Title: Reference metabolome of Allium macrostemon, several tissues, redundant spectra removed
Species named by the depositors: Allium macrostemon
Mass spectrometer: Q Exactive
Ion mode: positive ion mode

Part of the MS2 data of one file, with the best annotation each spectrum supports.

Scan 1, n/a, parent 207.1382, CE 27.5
67.055:23.50 "C5H7+ loss of C8H12O2";79.055:44.60 "C6H7+ loss of C7H12O2";81.071:21.50 "C6H9+ loss of C7H10O2";91.055:55.71 "C7H7+ loss of C6H12O2";93.071:100.00 "C7H9+ loss of C6H10O2";95.050:14.00 "C6H7O+ loss of C7H12O";105.070:27.91 "C8H9+ loss of C5H10O2";107.086:11.10 "C8H11+ loss of C5H8O2";119.086:16.50 "C9H11+ loss of C4H8O2";129.070:8.70 "C10H9+ loss of C3H10O2";147.117:52.69 "C11H15+ loss of C2H4O2";171.117:18.01 "C13H15+ loss of 2 H2O";189.128:12.50 "C13H17O+ loss of H2O";207.138:24.00 "C13H19O2+ (precursor)"
Annotation: Composition C13H19O2+; not identified further.

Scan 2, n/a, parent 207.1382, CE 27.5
85.029:55.32 "C4H5O2+ loss of C9H14";91.055:36.79 "C7H7+ loss of C6H12O2";95.086:27.81 "C7H11+ loss of C6H8O2";105.070:64.70 "C8H9+ loss of C5H10O2";107.086:30.49 "C8H11+ loss of C5H8O2";119.086:66.89 "C9H11+ loss of C4H8O2";121.102:27.59 "C9H13+ loss of C4H6O2";123.081:35.11 "C8H11O+ loss of C5H8O";123.117:33.69 "C9H15+ loss of C4H4O2";147.117:58.11 "C11H15+ loss of C2H4O2";149.096:48.61 "C10H13O+ loss of C3H6O";161.133:38.99 "C12H17+ loss of CH2O2";189.128:49.51 "C13H17O+ loss of H2O";207.138:100.00 "C13H19O2+ (precursor)"
Annotation: Composition C13H19O2+; not identified further.

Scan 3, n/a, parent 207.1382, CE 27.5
91.055:31.40 "C7H7+ loss of C6H12O2";95.086:19.49 "C7H11+ loss of C6H8O2";105.070:51.81 "C8H9+ loss of C5H10O2";107.086:21.00 "C8H11+ loss of C5H8O2";109.065:24.80 "C7H9O+ loss of C6H10O";119.086:60.30 "C9H11+ loss of C4H8O2";121.102:31.69 "C9H13+ loss of C4H6O2";123.081:21.90 "C8H11O+ loss of C5H8O";133.102:21.70 "C10H13+ loss of C3H6O2";147.117:69.58 "C11H15+ loss of C2H4O2";149.096:45.61 "C10H13O+ loss of C3H6O";161.133:47.41 "C12H17+ loss of CH2O2";189.128:72.51 "C13H17O+ loss of H2O";207.138:100.00 "C13H19O2+ (precursor)"
Annotation: Likely formula C13H18O2 ([M+H]+, ion C13H19O2+).
Chance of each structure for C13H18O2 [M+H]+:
CC1=CCC2(O1)C(C)=CC(=O)CC2(C)C 0.05
4-Oxo-b-ionone, CC(=O)C=CC1=C(C)C(=O)CCC1(C)C 0.05
3,5,5-trimethyl-4-[(E)-3-oxobut-1-enyl]cyclohex-2-en-1-one, CC(=O)C=CC1C(C)=CC(=O)CC1(C)C 0.05
C=C1C=CCC(C)(C)C1(O)C=CC(C)=O 0.03
other 0.82

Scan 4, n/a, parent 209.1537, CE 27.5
81.071:26.29 "C6H9+ loss of C7H12O2";83.050:23.71 "C5H7O+ loss of C8H14O";93.071:35.01 "C7H9+ loss of C6H12O2";95.086:26.61 "C7H11+ loss of C6H10O2";99.081:20.90 "C6H11O+ loss of C7H10O";107.086:57.32 "C8H11+ loss of C5H10O2";109.102:22.71 "C8H13+ loss of C5H8O2";121.102:32.50 "C9H13+ loss of C4H8O2";133.101:29.00 "C10H13+ loss of C3H8O2";149.096:100.00 "C10H13O+ loss of C3H8O";149.133:21.90 "C11H17+ loss of C2H4O2";151.112:50.00 "C10H15O+ loss of C3H6O";191.143:30.10 "C13H19O+ loss of H2O";209.154:55.81 "C13H21O2+ (precursor)"
Annotation: Composition C13H21O2+; not identified further.

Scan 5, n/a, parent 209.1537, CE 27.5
55.055:77.59 "C4H7+ loss of C9H14O2";81.071:19.60 "C6H9+ loss of C7H12O2";83.050:100.00 "C5H7O+ loss of C8H14O";83.086:43.51 "C6H11+ loss of C7H10O2";95.050:20.90 "C6H7O+ loss of C7H14O";107.086:32.20 "C8H11+ loss of C5H10O2";109.065:37.79 "C7H9O+ loss of C6H12O";109.102:28.91 "C8H13+ loss of C5H8O2";121.101:20.50 "C9H13+ loss of C4H8O2";125.096:28.00 "C8H13O+ loss of C5H8O";151.112:46.29 "C10H15O+ loss of C3H6O";153.091:17.00 "C9H13O2+ loss of C4H8";167.143:73.10 "C11H19O+ loss of C2H2O";209.154:39.60 "C13H21O2+ (precursor)"
Annotation: Composition C13H21O2+; not identified further.

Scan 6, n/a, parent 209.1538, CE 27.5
55.055:68.31 "C4H7+ loss of C9H14O2";81.071:66.70 "C6H9+ loss of C7H12O2";83.050:100.00 "C5H7O+ loss of C8H14O";93.071:60.40 "C7H9+ loss of C6H12O2";95.086:46.19 "C7H11+ loss of C6H10O2";107.086:95.12 "C8H11+ loss of C5H10O2";109.102:54.88 "C8H13+ loss of C5H8O2";113.042:96.19;121.101:61.18 "C9H13+ loss of C4H8O2";149.096:75.78 "C10H13O+ loss of C3H8O";151.112:82.71 "C10H15O+ loss of C3H6O";167.143:51.71 "C11H19O+ loss of C2H2O";191.143:55.71 "C13H19O+ loss of H2O";209.154:94.38 "C13H21O2+ (precursor)"
Annotation: Composition C13H21O2+; not identified further.

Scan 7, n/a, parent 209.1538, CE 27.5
55.055:19.40 "C4H7+ loss of C9H14O2";81.071:18.01 "C6H9+ loss of C7H12O2";83.050:33.59 "C5H7O+ loss of C8H14O";95.050:16.89 "C6H7O+ loss of C7H14O";95.086:23.80 "C7H11+ loss of C6H10O2";107.086:39.79 "C8H11+ loss of C5H10O2";109.102:16.89 "C8H13+ loss of C5H8O2";121.101:33.40 "C9H13+ loss of C4H8O2";133.101:15.60 "C10H13+ loss of C3H8O2";149.133:18.01 "C11H17+ loss of C2H4O2";151.112:100.00 "C10H15O+ loss of C3H6O";167.143:15.50 "C11H19O+ loss of C2H2O";191.143:37.60 "C13H19O+ loss of H2O";209.154:19.10 "C13H21O2+ (precursor)"
Annotation: Composition C13H21O2+; not identified further.

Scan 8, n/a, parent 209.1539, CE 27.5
55.055:66.02 "C4H7+ loss of C9H14O2";58.996:51.81;61.012:43.70;83.050:86.28 "C5H7O+ loss of C8H14O";95.050:100.00 "C6H7O+ loss of C7H14O";104.983:87.89;107.086:40.50 "C8H11+ loss of C5H10O2";109.065:74.22 "C7H9O+ loss of C6H12O";112.035:54.30;151.112:47.19 "C10H15O+ loss of C3H6O";153.091:60.30 "C9H13O2+ loss of C4H8";167.143:56.98 "C11H19O+ loss of C2H2O";191.144:47.29 "C13H19O+ loss of H2O";209.154:66.41 "C13H21O2+ (precursor)"
Annotation: Composition C13H21O2+; not identified further.

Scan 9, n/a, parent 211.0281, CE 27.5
58.996:5.90 "C2H3S+ loss of C5H12OS2";59.050:2.90;61.012:30.00 "C2H5S+ loss of C5H10OS2";73.011:27.49 "C3H5S+ loss of C4H10OS2";74.019:3.30;83.086:4.80 "C6H11+ loss of CH4OS3";87.027:4.70 "C4H7S+ loss of C3H8OS2";101.042:6.70 "C5H9S+ loss of C2H6OS2";104.983:100.00 "C3H5S2+ loss of C4H10OS";105.037:5.20 "C4H9OS+ loss of C3H6S2";110.940:4.30;113.042:5.30 "C6H9S+ loss of CH6OS2";137.009:7.30 "C4H9OS2+ loss of C3H6S";147.030:20.20 "C6H11S2+ loss of CH4OS"
Annotation: Likely formula C7H14OS3 ([M+H]+, ion C7H15OS3+).
Chance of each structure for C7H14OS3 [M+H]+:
1-(Methylsulfinyl)propyl 2-propenyl disulfide, C=CCSSC(CC)[S+](C)[O-] 0.34
other 0.66

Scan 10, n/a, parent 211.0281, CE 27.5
58.996:5.70 "C2H3S+ loss of C5H12OS2";61.012:29.59 "C2H5S+ loss of C5H10OS2";70.996:2.40;73.011:27.29 "C3H5S+ loss of C4H10OS2";74.019:3.30;83.086:5.00 "C6H11+ loss of CH4OS3";87.027:5.00 "C4H7S+ loss of C3H8OS2";101.042:6.60 "C5H9S+ loss of C2H6OS2";104.983:100.00 "C3H5S2+ loss of C4H10OS";105.037:5.10 "C4H9OS+ loss of C3H6S2";110.939:4.10;113.042:5.10 "C6H9S+ loss of CH6OS2";137.009:7.90 "C4H9OS2+ loss of C3H6S";147.030:20.20 "C6H11S2+ loss of CH4OS"
Annotation: Likely formula C7H14OS3 ([M+H]+, ion C7H15OS3+). Class: Sulfoxides.
Chance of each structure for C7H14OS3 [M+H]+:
1-(Methylsulfinyl)propyl 2-propenyl disulfide, C=CCSSC(CC)[S+](C)[O-] 0.34
other 0.66

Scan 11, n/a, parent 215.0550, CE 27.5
57.034:8.70 "C3H5O+ loss of C6H6O5";67.055:3.60;69.034:68.02 "C4H5O+ loss of C5H6O5";79.055:10.60 "C6H7+ loss of C3H4O6";85.029:65.72 "C4H5O2+ loss of C5H6O4";95.013:100.00 "C5H3O2+ loss of C4H8O4";95.050:6.80 "C6H7O+ loss of C3H4O5";97.065:12.00 "C6H9O+ loss of C3H2O5";103.039:3.90;113.024:7.20 "C5H5O3+ loss of C4H6O3";125.060:60.79 "C7H9O2+ loss of C2H2O4";141.055:5.20 "C7H9O3+ loss of C2H2O3";150.969:4.40;153.055:17.90 "C8H9O3+ loss of CH2O3"
Annotation: Composition C9H11O6+; not identified further.

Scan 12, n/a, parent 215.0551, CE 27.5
57.034:10.40 "C3H5O+ loss of C6H6O5";67.055:5.50 "C5H7+ loss of C4H4O6";69.034:68.21 "C4H5O+ loss of C5H6O5";79.055:11.80 "C6H7+ loss of C3H4O6";85.029:73.19 "C4H5O2+ loss of C5H6O4";95.013:100.00 "C5H3O2+ loss of C4H8O4";95.050:12.90 "C6H7O+ loss of C3H4O5";97.065:14.29 "C6H9O+ loss of C3H2O5";103.039:6.20 "C4H7O3+ loss of C5H4O3";113.024:10.10 "C5H5O3+ loss of C4H6O3";125.060:66.21 "C7H9O2+ loss of C2H2O4";127.039:6.70 "C6H7O3+ loss of C3H4O3";143.070:6.10 "C7H11O3+ loss of C2O3";153.055:22.90 "C8H9O3+ loss of CH2O3"
Annotation: Composition C9H11O6+; not identified further.

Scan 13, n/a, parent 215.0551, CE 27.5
57.034:8.70 "C3H5O+ loss of C6H6O5";67.055:4.40 "C5H7+ loss of C4H4O6";69.034:68.21 "C4H5O+ loss of C5H6O5";79.055:9.20 "C6H7+ loss of C3H4O6";85.029:69.38 "C4H5O2+ loss of C5H6O4";95.013:100.00 "C5H3O2+ loss of C4H8O4";95.050:7.20 "C6H7O+ loss of C3H4O5";97.065:13.10 "C6H9O+ loss of C3H2O5";103.039:3.40;113.024:6.20 "C5H5O3+ loss of C4H6O3";125.060:64.11 "C7H9O2+ loss of C2H2O4";127.039:4.00 "C6H7O3+ loss of C3H4O3";141.055:6.20 "C7H9O3+ loss of C2H2O3";153.055:19.60 "C8H9O3+ loss of CH2O3"
Annotation: Composition C9H11O6+; not identified further.

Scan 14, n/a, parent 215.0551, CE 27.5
57.034:9.90 "C3H5O+ loss of C6H6O5";67.055:3.70;69.034:69.48 "C4H5O+ loss of C5H6O5";79.055:10.00 "C6H7+ loss of C3H4O6";85.029:68.41 "C4H5O2+ loss of C5H6O4";95.013:100.00 "C5H3O2+ loss of C4H8O4";95.050:8.10 "C6H7O+ loss of C3H4O5";97.065:13.20 "C6H9O+ loss of C3H2O5";107.050:3.90;113.024:7.80 "C5H5O3+ loss of C4H6O3";123.044:3.70;125.060:69.29 "C7H9O2+ loss of C2H2O4";141.055:5.20 "C7H9O3+ loss of C2H2O3";153.055:21.59 "C8H9O3+ loss of CH2O3"
Annotation: Composition C9H11O6+; not identified further.

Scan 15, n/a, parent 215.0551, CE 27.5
57.034:8.90 "C3H5O+ loss of C6H6O5";67.055:6.00 "C5H7+ loss of C4H4O6";69.034:60.50 "C4H5O+ loss of C5H6O5";79.055:10.10 "C6H7+ loss of C3H4O6";85.029:66.99 "C4H5O2+ loss of C5H6O4";95.013:100.00 "C5H3O2+ loss of C4H8O4";95.050:12.90 "C6H7O+ loss of C3H4O5";97.065:15.00 "C6H9O+ loss of C3H2O5";103.039:5.90 "C4H7O3+ loss of C5H4O3";113.024:10.30 "C5H5O3+ loss of C4H6O3";125.060:65.72 "C7H9O2+ loss of C2H2O4";127.039:5.00 "C6H7O3+ loss of C3H4O3";143.070:5.00 "C7H11O3+ loss of C2O3";153.055:20.10 "C8H9O3+ loss of CH2O3"
Annotation: Composition C9H11O6+; not identified further.

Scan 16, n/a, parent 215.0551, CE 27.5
57.034:9.60 "C3H5O+ loss of C6H6O5";67.055:3.70;69.034:64.31 "C4H5O+ loss of C5H6O5";79.055:9.40 "C6H7+ loss of C3H4O6";85.029:61.82 "C4H5O2+ loss of C5H6O4";95.013:100.00 "C5H3O2+ loss of C4H8O4";95.050:8.40 "C6H7O+ loss of C3H4O5";97.065:11.90 "C6H9O+ loss of C3H2O5";103.040:4.00 "C4H7O3+ loss of C5H4O3";113.024:6.80 "C5H5O3+ loss of C4H6O3";125.060:68.12 "C7H9O2+ loss of C2H2O4";127.039:3.90;141.054:4.80 "C7H9O3+ loss of C2H2O3";153.055:20.50 "C8H9O3+ loss of CH2O3"
Annotation: Composition C9H11O6+; not identified further.

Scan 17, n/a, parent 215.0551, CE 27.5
57.034:8.90 "C3H5O+ loss of C6H6O5";67.055:3.90;69.034:65.72 "C4H5O+ loss of C5H6O5";79.055:9.40 "C6H7+ loss of C3H4O6";85.029:64.50 "C4H5O2+ loss of C5H6O4";95.013:100.00 "C5H3O2+ loss of C4H8O4";95.050:9.30 "C6H7O+ loss of C3H4O5";97.065:13.50 "C6H9O+ loss of C3H2O5";103.040:4.40 "C4H7O3+ loss of C5H4O3";113.024:7.60 "C5H5O3+ loss of C4H6O3";125.060:66.70 "C7H9O2+ loss of C2H2O4";141.055:4.70 "C7H9O3+ loss of C2H2O3";150.969:4.50;153.055:20.20 "C8H9O3+ loss of CH2O3"
Annotation: Composition C9H11O6+; not identified further.

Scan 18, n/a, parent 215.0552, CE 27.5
57.034:9.20 "C3H5O+ loss of C6H6O5";69.034:63.62 "C4H5O+ loss of C5H6O5";79.055:8.90 "C6H7+ loss of C3H4O6";85.029:65.82 "C4H5O2+ loss of C5H6O4";95.013:100.00 "C5H3O2+ loss of C4H8O4";95.050:10.10 "C6H7O+ loss of C3H4O5";97.065:11.70 "C6H9O+ loss of C3H2O5";103.039:6.00 "C4H7O3+ loss of C5H4O3";113.024:8.20 "C5H5O3+ loss of C4H6O3";125.060:64.70 "C7H9O2+ loss of C2H2O4";127.039:4.10 "C6H7O3+ loss of C3H4O3";141.055:4.20 "C7H9O3+ loss of C2H2O3";143.071:5.00 "C7H11O3+ loss of C2O3";153.055:18.51 "C8H9O3+ loss of CH2O3"
Annotation: Composition C9H11O6+; not identified further.

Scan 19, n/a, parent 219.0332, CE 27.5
61.012:4.00 "C2H5S+ loss of C7H10S2";69.071:6.40 "C5H9+ loss of C4H6S3";73.012:14.40 "C3H5S+ loss of C6H10S2";79.055:11.50 "C6H7+ loss of C3H8S3";89.006:4.80;99.027:18.01 "C5H7S+ loss of C4H8S2";111.027:6.90 "C6H7S+ loss of C3H8S2";112.034:23.21;113.042:100.00 "C6H9S+ loss of C3H6S2";114.050:9.30;116.053:8.30;121.101:4.30;145.014:45.09 "C6H9S2+ loss of C3H6S";203.143:10.70
Annotation: Composition C9H15S3+; not identified further.
Chance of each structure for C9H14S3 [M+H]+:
2-[(prop-2-enyldisulfanyl)methyl]-3,4-dihydro-2H-thiopyran, C=CCSSCC1CCC=CS1 0.20
3-[(prop-2-enyldisulfanyl)methyl]-3,4-dihydro-2H-thiopyran, C=CCSSCC1CC=CSC1 0.04
other 0.76

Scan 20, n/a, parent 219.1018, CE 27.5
99.027:21.90;116.053:34.30;129.070:41.70 "C10H9+ loss of C3H6O3";131.086:40.31 "C10H11+ loss of C3H4O3";141.070:37.89 "C11H9+ loss of C2H6O3";157.065:23.50 "C11H9O+ loss of C2H6O2";158.073:23.90 "C11H10O+•";159.081:25.90 "C11H11O+ loss of C2H4O2";169.065:16.30 "C12H9O+ loss of CH6O2";174.068:74.61 "C11H10O2+•";186.068:16.50 "C12H10O2+•";189.091:91.50 "C12H13O2+ loss of CH2O";201.091:40.60 "C13H13O2+ loss of H2O";219.102:100.00 "C13H15O3+ (precursor)"
Annotation: Composition C13H15O3+; not identified further.

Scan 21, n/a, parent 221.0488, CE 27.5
58.996:39.40 "C2H3S+ loss of C7H14S2";61.012:31.30 "C2H5S+ loss of C7H12S2";67.055:12.90 "C5H7+ loss of C4H10S3";69.071:17.40 "C5H9+ loss of C4H8S3";73.011:43.09 "C3H5S+ loss of C6H12S2";79.055:21.11 "C6H7+ loss of C3H10S3";81.071:75.00 "C6H9+ loss of C3H8S3";87.027:21.70 "C4H7S+ loss of C5H10S2";104.983:96.00 "C3H5S2+ loss of C6H12S";105.070:11.40 "C8H9+ loss of CH8S3";113.043:16.89 "C6H9S+ loss of C3H8S2";115.058:100.00 "C6H11S+ loss of C3H6S2";119.086:11.30 "C9H11+ loss of H6S3";147.030:63.48 "C6H11S2+ loss of C3H6S"
Annotation: Likely formula C9H16S3 ([M+H]+, ion C9H17S3+).
Chance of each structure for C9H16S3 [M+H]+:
C=CCSSC(CC)SCC=C (in silico) 0.05
1-(prop-2-enyldisulfanyl)-3-prop-2-enylsulfanylpropane, C=CCSCCCSSCC=C 0.04
1-(prop-2-enyldisulfanyl)-2-prop-2-enylsulfanylpropane, C=CCSSCC(C)SCC=C 0.04
other 0.87

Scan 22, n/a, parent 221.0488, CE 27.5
55.055:7.90 "C4H7+ loss of C5H10S3";58.996:40.80 "C2H3S+ loss of C7H14S2";61.012:31.59 "C2H5S+ loss of C7H12S2";67.055:8.10 "C5H7+ loss of C4H10S3";69.071:11.20 "C5H9+ loss of C4H8S3";73.011:44.09 "C3H5S+ loss of C6H12S2";79.055:18.51 "C6H7+ loss of C3H10S3";81.071:66.89 "C6H9+ loss of C3H8S3";83.086:13.79 "C6H11+ loss of C3H6S3";87.027:22.00 "C4H7S+ loss of C5H10S2";104.983:100.00 "C3H5S2+ loss of C6H12S";113.042:19.30 "C6H9S+ loss of C3H8S2";115.058:97.90 "C6H11S+ loss of C3H6S2";147.030:71.58 "C6H11S2+ loss of C3H6S"
Annotation: Likely formula C9H16S3 ([M+H]+, ion C9H17S3+).
Chance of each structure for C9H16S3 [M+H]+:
C=CCSSC(CC)SCC=C (in silico) 0.05
1-(prop-2-enyldisulfanyl)-3-prop-2-enylsulfanylpropane, C=CCSCCCSSCC=C 0.04
1-(prop-2-enyldisulfanyl)-2-prop-2-enylsulfanylpropane, C=CCSSCC(C)SCC=C 0.04
other 0.87

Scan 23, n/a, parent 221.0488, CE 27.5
58.996:39.79 "C2H3S+ loss of C7H14S2";61.012:31.20 "C2H5S+ loss of C7H12S2";69.071:9.20 "C5H9+ loss of C4H8S3";73.011:40.50 "C3H5S+ loss of C6H12S2";79.055:19.90 "C6H7+ loss of C3H10S3";81.071:63.82 "C6H9+ loss of C3H8S3";83.086:9.40 "C6H11+ loss of C3H6S3";87.027:21.59 "C4H7S+ loss of C5H10S2";101.042:7.10 "C5H9S+ loss of C4H8S2";104.983:93.21 "C3H5S2+ loss of C6H12S";105.070:6.80 "C8H9+ loss of CH8S3";113.043:16.00 "C6H9S+ loss of C3H8S2";115.058:100.00 "C6H11S+ loss of C3H6S2";147.030:64.40 "C6H11S2+ loss of C3H6S"
Annotation: Likely formula C9H16S3 ([M+H]+, ion C9H17S3+).
Chance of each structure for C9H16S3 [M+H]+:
C=CCSSC(CC)SCC=C (in silico) 0.05
1-(prop-2-enyldisulfanyl)-3-prop-2-enylsulfanylpropane, C=CCSCCCSSCC=C 0.04
1-(prop-2-enyldisulfanyl)-2-prop-2-enylsulfanylpropane, C=CCSSCC(C)SCC=C 0.04
other 0.87

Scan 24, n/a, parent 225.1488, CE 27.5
67.055:10.30 "C5H7+ loss of C8H14O3";71.050:11.90 "C4H7O+ loss of C9H14O2";81.071:40.09 "C6H9+ loss of C7H12O3";91.055:11.40 "C7H7+ loss of C6H14O3";95.086:13.40 "C7H11+ loss of C6H10O3";99.045:100.00 "C5H7O2+ loss of C8H14O";107.086:10.70 "C8H11+ loss of C5H10O3";109.102:9.80 "C8H13+ loss of C5H8O3";123.081:17.40 "C8H11O+ loss of C5H10O2";175.039:10.40;189.128:11.50 "C13H17O+ loss of 2 H2O";207.065:12.81;207.138:10.90 "C13H19O2+ loss of H2O";225.149:13.10 "C13H21O3+ (precursor)"
Annotation: Composition C13H21O3+; not identified further.

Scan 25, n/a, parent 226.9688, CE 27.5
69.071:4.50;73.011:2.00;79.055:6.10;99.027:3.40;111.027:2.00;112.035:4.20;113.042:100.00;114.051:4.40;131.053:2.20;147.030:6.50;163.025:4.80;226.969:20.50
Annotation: Unassigned.

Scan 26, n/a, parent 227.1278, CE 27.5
68.027:4.10;71.086:5.40 "C5H11+ loss of C7H8O4";79.055:4.80 "C6H7+ loss of C6H12O4";83.050:4.70 "C5H7O+ loss of C7H12O3";100.113:3.60;111.044:29.59 "C6H7O2+ loss of C6H12O2";113.042:13.60;125.060:7.30 "C7H9O2+ loss of C5H10O2";127.039:3.90 "C6H7O3+ loss of C6H12O";139.039:4.60 "C7H7O3+ loss of C5H12O";153.055:13.90 "C8H9O3+ loss of C4H10O";167.071:7.40 "C9H11O3+ loss of C3H8O";209.117:4.90 "C12H17O3+ loss of H2O";227.128:100.00 "C12H19O4+ (precursor)"
Annotation: Likely formula C12H18O4 ([M+H]+, ion C12H19O4+).

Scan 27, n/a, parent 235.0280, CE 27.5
58.996:5.50 "C2H3S+ loss of C7H12OS2";61.012:9.40 "C2H5S+ loss of C7H10OS2";79.055:6.70 "C6H7+ loss of C3H8OS3";99.027:4.70 "C5H7S+ loss of C4H8OS2";101.043:4.90 "C5H9S+ loss of C4H6OS2";104.983:14.40 "C3H5S2+ loss of C6H10OS";111.027:14.60 "C6H7S+ loss of C3H8OS2";112.035:18.40;113.042:100.00 "C6H9S+ loss of C3H6OS2";129.037:5.60 "C6H9OS+ loss of C3H6S2";142.999:14.79 "C6H7S2+ loss of C3H8OS";144.007:6.80;161.009:6.50 "C6H9OS2+ loss of C3H6S";235.028:8.50 "C9H15OS3+ (precursor)"
Annotation: Composition C9H15OS3+; not identified further.
Chance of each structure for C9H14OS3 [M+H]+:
Ajoene, C=CCSSC=CC[S+]([O-])CC=C 0.30
other 0.70

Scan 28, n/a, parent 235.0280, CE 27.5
58.996:5.60 "C2H3S+ loss of C7H12OS2";61.012:8.40 "C2H5S+ loss of C7H10OS2";79.055:5.20 "C6H7+ loss of C3H8OS3";99.027:4.00 "C5H7S+ loss of C4H8OS2";101.042:5.70 "C5H9S+ loss of C4H6OS2";104.983:11.90 "C3H5S2+ loss of C6H10OS";111.027:14.79 "C6H7S+ loss of C3H8OS2";112.035:18.80;113.042:100.00 "C6H9S+ loss of C3H6OS2";129.037:7.90 "C6H9OS+ loss of C3H6S2";130.045:5.50;142.998:14.90 "C6H7S2+ loss of C3H8OS";144.006:7.70;161.009:7.10 "C6H9OS2+ loss of C3H6S"
Annotation: Composition C9H15OS3+; not identified further.
Chance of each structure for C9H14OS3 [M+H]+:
Ajoene, C=CCSSC=CC[S+]([O-])CC=C 0.30
other 0.70

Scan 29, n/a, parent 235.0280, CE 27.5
58.996:6.10 "C2H3S+ loss of C7H12OS2";61.012:7.40 "C2H5S+ loss of C7H10OS2";69.071:4.90 "C5H9+ loss of C4H6OS3";79.055:5.70 "C6H7+ loss of C3H8OS3";101.042:4.60 "C5H9S+ loss of C4H6OS2";104.983:12.50 "C3H5S2+ loss of C6H10OS";111.027:15.80 "C6H7S+ loss of C3H8OS2";112.035:18.40;113.042:100.00 "C6H9S+ loss of C3H6OS2";129.037:7.50 "C6H9OS+ loss of C3H6S2";130.045:4.50;142.999:17.40 "C6H7S2+ loss of C3H8OS";144.006:6.70;161.009:7.50 "C6H9OS2+ loss of C3H6S"
Annotation: Composition C9H15OS3+; not identified further.
Chance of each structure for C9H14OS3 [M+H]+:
Ajoene, C=CCSSC=CC[S+]([O-])CC=C 0.30
other 0.70

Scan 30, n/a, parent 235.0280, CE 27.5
58.996:7.40 "C2H3S+ loss of C7H12OS2";61.012:11.20 "C2H5S+ loss of C7H10OS2";69.071:6.80 "C5H9+ loss of C4H6OS3";79.055:6.70 "C6H7+ loss of C3H8OS3";101.043:8.20 "C5H9S+ loss of C4H6OS2";104.983:15.91 "C3H5S2+ loss of C6H10OS";111.027:14.20 "C6H7S+ loss of C3H8OS2";112.035:18.99;113.042:100.00 "C6H9S+ loss of C3H6OS2";129.037:9.50 "C6H9OS+ loss of C3H6S2";130.045:6.50;142.999:13.90 "C6H7S2+ loss of C3H8OS";144.006:6.40;161.009:7.10 "C6H9OS2+ loss of C3H6S"
Annotation: Composition C9H15OS3+; not identified further.
Chance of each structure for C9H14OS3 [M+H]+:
Ajoene, C=CCSSC=CC[S+]([O-])CC=C 0.30
other 0.70

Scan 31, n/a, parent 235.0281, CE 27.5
58.996:4.70 "C2H3S+ loss of C7H12OS2";61.012:7.10 "C2H5S+ loss of C7H10OS2";69.071:4.10 "C5H9+ loss of C4H6OS3";79.055:5.70 "C6H7+ loss of C3H8OS3";99.027:4.30 "C5H7S+ loss of C4H8OS2";101.042:3.80;104.983:9.40 "C3H5S2+ loss of C6H10OS";111.027:15.70 "C6H7S+ loss of C3H8OS2";112.035:18.51;113.042:100.00 "C6H9S+ loss of C3H6OS2";129.037:5.30 "C6H9OS+ loss of C3H6S2";142.999:14.90 "C6H7S2+ loss of C3H8OS";144.006:7.10;161.009:6.60 "C6H9OS2+ loss of C3H6S"
Annotation: Composition C9H15OS3+; not identified further.
Chance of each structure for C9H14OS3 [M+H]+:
Ajoene, C=CCSSC=CC[S+]([O-])CC=C 0.30
other 0.70

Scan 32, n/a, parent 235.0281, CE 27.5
57.071:13.50 "C4H9+ loss of C5H6OS3";58.996:15.00 "C2H3S+ loss of C7H12OS2";61.012:14.00 "C2H5S+ loss of C7H10OS2";67.055:11.50 "C5H7+ loss of C4H8OS3";69.071:13.79 "C5H9+ loss of C4H6OS3";99.027:13.70 "C5H7S+ loss of C4H8OS2";101.043:13.31 "C5H9S+ loss of C4H6OS2";104.983:23.90 "C3H5S2+ loss of C6H10OS";111.027:17.10 "C6H7S+ loss of C3H8OS2";112.035:23.50;113.042:100.00 "C6H9S+ loss of C3H6OS2";128.029:19.30;129.037:17.20 "C6H9OS+ loss of C3H6S2";142.999:24.90 "C6H7S2+ loss of C3H8OS"
Annotation: Composition C9H15OS3+; not identified further.
Chance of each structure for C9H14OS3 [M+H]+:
Ajoene, C=CCSSC=CC[S+]([O-])CC=C 0.30
other 0.70

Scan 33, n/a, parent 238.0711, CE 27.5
79.055:8.40 "C6H7+ loss of C5H5NO5";83.050:5.40 "C5H7O+ loss of C6H5NO4";96.045:41.99 "C5H6NO+ loss of C6H6O4";106.066:6.00 "C7H8N+ loss of C4H4O5";122.060:11.10 "C7H8NO+ loss of C4H4O4";134.060:5.60 "C8H8NO+ loss of C3H4O4";150.055:5.70 "C8H8NO2+ loss of C3H4O3";166.050:62.89 "C8H8NO3+ loss of C3H4O2";176.071:5.80 "C10H10NO2+ loss of CH2O3";178.050:17.20 "C9H8NO3+ loss of C2H4O2";179.034:6.20 "C9H7O4+ loss of C2H5NO";196.061:19.40 "C9H10NO4+ loss of C2H2O";197.045:31.81 "C9H9O5+ loss of C2H3N";238.071:100.00 "C11H12NO5+ (precursor)"
Annotation: Composition C11H12NO5+; not identified further.
